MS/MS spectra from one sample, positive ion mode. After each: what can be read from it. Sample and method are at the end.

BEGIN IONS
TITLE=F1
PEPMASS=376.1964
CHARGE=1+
91.9484 4
100.0759 5 C5H10NO+
102.0914 11 C5H12NO+
118.0862 100 C5H12NO2+
123.1166 30 C9H15+
200.1644 24 C11H22NO2+
287.8441 5
END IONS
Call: C17H30NO8+; most likely C17H29NO8 as [M+H]+. No structure assigned. Confidence 0.92. Eluted at 1.7 min.

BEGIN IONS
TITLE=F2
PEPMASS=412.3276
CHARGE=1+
57.0341 8 C3H5O+
59.0496 100 C3H7O+
110.0468 6
117.0910 40 C6H13O2+
175.1328 13 C9H19O3+
176.1355 7
323.1469 7
348.7593 7
367.2708 14 C18H39O7+
END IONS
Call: C20H46NO7+; most likely C20H42O7 as [M+NH4]+. No structure assigned. Class: Organooxygen compounds. Confidence 0.96. Eluted at 2.7 min.
Ranked candidates for C20H42O7 [M+NH4]+: CCOC(C)COC(C)COC(C)COC(C)COC(C)COC(C)CO: 0.24; CCOCC(C)OCC(C)OCC(C)OCC(C)OCC(C)OCC(C)O: 0.20; other: 0.56

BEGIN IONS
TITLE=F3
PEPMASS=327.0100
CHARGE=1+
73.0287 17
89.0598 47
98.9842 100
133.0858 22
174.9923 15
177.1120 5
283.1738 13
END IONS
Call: Ion formula C9H19Cl3O4P+; adduct and structure open. Class: Organic phosphoric acids and derivatives. Confidence 0.98. Eluted at 3.6 min.
Ranked candidates for C9H18Cl3O4P [M+H]+: Tris(1-chloro-2-propyl)phosphate, CC(CCl)OP(=O)(OC(C)CCl)OC(C)CCl: 0.28; bis(1-chloropropan-2-yl) 2-chloropropyl phosphate, CC(Cl)COP(=O)(OC(C)CCl)OC(C)CCl: 0.05; Tris(2-chloropropyl) phosphate, CC(Cl)COP(=O)(OCC(C)Cl)OCC(C)Cl: 0.04; other: 0.63

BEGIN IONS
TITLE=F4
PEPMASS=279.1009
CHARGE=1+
57.0704 15
80.9480 84
90.9767 13
107.9669 5
149.0232 74 C8H5O3+
150.0267 7
167.0856 55 C13H11+
195.0806 47 C14H11O+
223.0756 100 C15H11O2+
224.0790 20
224.1275 44
233.0603 23 C16H9O2+
251.0700 52 C16H11O3+
252.0738 15
END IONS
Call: Ion formula C18H15O3+; adduct and structure open. Confidence 0.95. Eluted at 4.1 min.

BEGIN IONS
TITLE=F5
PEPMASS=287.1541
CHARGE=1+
82.9451 6
90.9768 8
180.0809 100 C13H10N+
181.0883 72 C13H11N+•
182.0916 11
287.1543 16 C20H19N2+ (precursor)
END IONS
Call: C20H19N2+; most likely C20H18N2 as [M+H]+. No structure assigned. Confidence 0.85. Eluted at 4.5 min.

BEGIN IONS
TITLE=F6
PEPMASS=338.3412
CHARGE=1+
55.0547 23 C4H7+
57.0704 57 C4H9+
69.0702 31 C5H9+
71.0857 22 C5H11+
81.0700 57 C6H9+
83.0858 55 C6H11+
95.0855 24 C7H11+
97.1011 70 C7H13+
109.1008 30 C8H13+
111.1169 25 C8H15+
149.1319 23 C11H17+
296.1506 21
321.3159 26 C22H41O+
338.3399 100 C22H44NO+ (precursor)
END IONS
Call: Lipid FA 22:1 amide (C22H43NO, [M+H]+); chains and positions are not fixed. Confidence 0.92. Eluted at 5.8 min.

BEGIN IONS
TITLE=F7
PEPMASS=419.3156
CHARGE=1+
50.9370 5
57.0704 53 C4H9+
70.9870 4
71.0858 100 C5H11+
85.1013 57 C6H13+
89.0599 43
133.0861 8
149.0232 92 C8H5O3+
150.0268 7
151.0963 24 C6H15O4+
END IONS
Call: The ion is best explained as C26H43O4+. Eluted at 5.8 min.

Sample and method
MS platform: Q Exactive
Method: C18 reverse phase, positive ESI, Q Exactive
Run type: blank
